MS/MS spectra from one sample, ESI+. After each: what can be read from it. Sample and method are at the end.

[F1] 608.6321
268.2990 = 240 (C18H38N+)
286.3092 = 38 (C18H40NO+)
340.3582 = 77 (C22H46NO+)
590.6232 = 265 (C40H80NO+ (loss of H2O))
591.6091 = 10
608.6358 = 1000 (precursor)
Annotation: Likely formula C40H81NO2 ([M+H]+, ion C40H82NO2+). (p = 1.00). Eluted at 8.9 min.
Chance of each structure for C40H81NO2 [M+H]+: N-[(2S,3R)-3-hydroxyoctadecan-2-yl]docosanamide, CCCCCCCCCCCCCCCCCCCCCC(=O)NC(C)C(O)CCCCCCCCCCCCCCC (30%) | CCCCCCCCCCCCCCCCCCCCCC(=O)NC(CO)CCCCCCCCCCCCCCCC (in silico) (5%) | not listed (65%)

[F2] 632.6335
252.2674 = 55 (C17H34N+)
264.2684 = 452 (C18H34N+)
282.2792 = 87 (C18H36NO+)
368.3897 = 19 (C24H50NO+)
602.6196 = 35 (C41H80NO+ (loss of CH2O))
614.6251 = 138 (C42H80NO+ (loss of H2O))
630.6224 = 10
632.6337 = 1000 (precursor)
Annotation: Ion formula C42H82NO2+; adduct and structure open. (p = 1.00). Eluted at 8.9 min.

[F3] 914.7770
597.4868 = 108 (C39H65O4+)
599.5025 = 106 (C39H67O4+)
601.5199 = 76 (C39H69O4+)
856.7153 = 51
861.7252 = 23
879.7451 = 744 (C57H99O6+ (loss of H2O + NH3))
897.7578 = 41 (C57H101O7+ (loss of NH3))
914.7726 = 1000 (precursor)
Annotation: Likely formula C57H100O7 ([M+NH4]+, ion C57H104NO7+). Class: Glycerolipids. (p = 0.97). Eluted at 9.0 min.

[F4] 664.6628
264.2682 = 78 (C18H34N+)
266.2833 = 26
278.2841 = 264 (C19H36N+)
292.2989 = 25
296.2937 = 41 (C19H38NO+)
608.3960 = 22
616.6404 = 22
628.6392 = 114 (C43H82NO+ (loss of 2 H2O))
646.6487 = 1000 (C43H84NO2+ (loss of H2O))
664.6599 = 294 (precursor)
Annotation: Likely formula C43H85NO3 ([M+H]+, ion C43H86NO3+). Class: Sphingolipids. (p = 0.99). Eluted at 9.0 min.

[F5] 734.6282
435.3405 = 12
437.3607 = 148 (C27H49O4+)
461.3601 = 179 (C29H49O4+)
463.3823 = 25
547.4762 = 13
549.4910 = 36
575.5039 = 588 (C37H67O4+ (loss of C8H17NO2))
577.5225 = 12
717.6154 = 12
734.6297 = 1000 (precursor)
Annotation: triacylglycerol; TG 42:3; C45H80O6; [M+NH4]+. Eluted at 9.1 min.

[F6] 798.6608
149.0221 = 50 (C8H5O3+)
167.0306 = 13
184.0736 = 30
262.2639 = 16
279.1635 = 30
337.2719 = 11 (C21H37O3+)
339.2863 = 15
391.2820 = 192 (C24H39O4+)
413.2835 = 22 (C30H37O+)
494.4862 = 26 (C36H62+•)
501.3885 = 16
501.4120 = 11 (C29H57O6+)
503.3944 = 19 (C31H53NO4+•)
503.4131 = 34
520.5123 = 11
522.5397 = 11
597.4820 = 94
599.5346 = 9
635.6092 = 9 (C45H79O+ (loss of C5H9NO5))
738.5341 = 10
738.5763 = 10
762.6313 = 10
763.6432 = 19 (C50H85NO4+•)
780.7211 = 162
781.6269 = 30
781.6561 = 13
796.1299 = 20
798.6534 = 1000 (precursor)
Annotation: triacylglycerol; TG 47:6; C50H84O6; [M+NH4]+. Sum composition; the individual chains are not resolved. Eluted at 9.1 min.

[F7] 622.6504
254.2807 = 8
268.2983 = 170 (C18H38N+)
286.3102 = 30 (C18H40NO+)
338.3427 = 6
354.3724 = 65 (C23H48NO+)
604.6354 = 250 (C41H82NO+ (loss of H2O))
605.5914 = 6
605.6255 = 13 (C41H81O2+ (loss of NH3))
622.6495 = 1000 (precursor)
Annotation: Ion formula C41H84NO2+; adduct and structure open. (p = 1.00). Eluted at 9.1 min.

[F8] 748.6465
88.1112 = 12 (C5H14N+)
184.0690 = 13
264.2658 = 13
449.3647 = 30
451.3777 = 71 (C28H51O4+)
461.3529 = 18
461.3720 = 11
463.3760 = 29 (C29H51O4+)
475.3747 = 25 (C30H51O4+)
475.4044 = 11
477.3954 = 19 (C30H53O4+)
503.4026 = 23
505.4240 = 12 (C32H57O4+)
547.4786 = 90
561.4838 = 38 (C36H65O4+ (loss of C10H21NO2))
563.5178 = 12
575.5047 = 128 (C37H67O4+ (loss of C9H19NO2))
589.5237 = 119
671.3774 = 15
680.6224 = 168
680.6603 = 12
686.6414 = 15 (C45H84NO3+ (loss of CH2O3))
688.6328 = 22 (C45H84O4+•)
713.7267 = 12
730.7098 = 79
731.5941 = 39
731.7581 = 14
748.6427 = 1000 (precursor)
Annotation: Precursor ion composition C46H86NO6+; no structure assigned. Eluted at 9.2 min.

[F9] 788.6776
184.0720 = 34
243.2086 = 5
261.2206 = 12 (C18H29O+)
337.2751 = 5
489.3910 = 59 (C31H53O4+)
491.4088 = 107 (C31H55O4+)
493.4239 = 125 (C31H57O4+)
515.4084 = 23 (C33H55O4+)
517.4232 = 63 (C33H57O4+)
519.4390 = 17 (C33H59O4+)
521.4565 = 7 (C33H61O4+)
543.4421 = 33 (C35H59O4+)
545.4573 = 41 (C35H61O4+)
547.4697 = 21 (C35H63O4+)
549.4890 = 7 (C35H65O4+)
571.4728 = 38 (C37H63O4+)
573.4852 = 95 (C37H65O4+)
575.4996 = 17 (C37H67O4+)
599.5040 = 57 (C39H67O4+ (loss of C10H23NO2))
601.5172 = 62 (C39H69O4+ (loss of C10H21NO2))
753.6307 = 12
771.6470 = 79 (C49H87O6+ (loss of NH3))
788.6736 = 1000 (precursor)
Annotation: Lipid: TG 46:4 (C49H86O6, [M+NH4]+). Eluted at 9.4 min.

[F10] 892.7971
313.2747 = 17
575.5035 = 567 (C37H67O4+)
577.5186 = 527 (C37H69O4+)
593.5138 = 20
597.4763 = 15
601.5197 = 675
603.5323 = 189 (C39H71O4+)
619.5234 = 35
839.7477 = 51 (C55H99O5+ (loss of 2 H2O + NH3))
857.7602 = 724 (C55H101O6+ (loss of H2O + NH3))
875.7646 = 208 (C55H103O7+ (loss of NH3))
892.7932 = 1000 (precursor)
Annotation: Likely formula C55H102O7 ([M+NH4]+, ion C55H106NO7+). (p = 0.99). Eluted at 9.4 min.

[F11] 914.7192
277.2132 = 8
285.2197 = 8 (C20H29O+)
311.2555 = 6
569.4658 = 8
577.5178 = 13 (C37H69O4+)
591.4935 = 10
593.4571 = 11 (C39H61O4+)
595.4730 = 63 (C39H63O4+)
599.4991 = 13 (C39H67O4+)
601.5168 = 14 (C39H69O4+)
603.5387 = 42
613.4832 = 10 (C39H65O5+)
615.4944 = 113 (C39H67O5+)
617.5119 = 23 (C39H69O5+)
619.4731 = 17 (C41H63O4+)
621.4931 = 14
627.5327 = 8 (C41H71O4+)
641.5167 = 9
879.7452 = 24
897.7514 = 165
914.7289 = 1000 (precursor)
Annotation: Level 4: C59H96NO6+. Eluted at 9.4 min.

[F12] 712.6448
411.3487 = 52 (C25H47O4+)
439.3782 = 573 (C27H51O4+)
467.4096 = 120 (C29H55O4+)
495.4434 = 82
523.4736 = 78 (C33H63O4+ (loss of C10H23NO2))
551.5049 = 235 (C35H67O4+ (loss of C8H19NO2))
579.5361 = 33
712.6450 = 1000 (precursor)
Annotation: Level 3: TG 40:0 | C43H82O6 | [M+NH4]+. Only the total of carbons and double bonds is known. Eluted at 9.5 min.

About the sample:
Organism: Homo sapiens
Sample: neuropathy: present; method: reversed-phase LC-MS positive mode QTOF; material: plasma; clinical group: diabetic
Dataset: Metabolomics Workbench ST000743 - GNPS - Metabolomics of bariatric weight loss
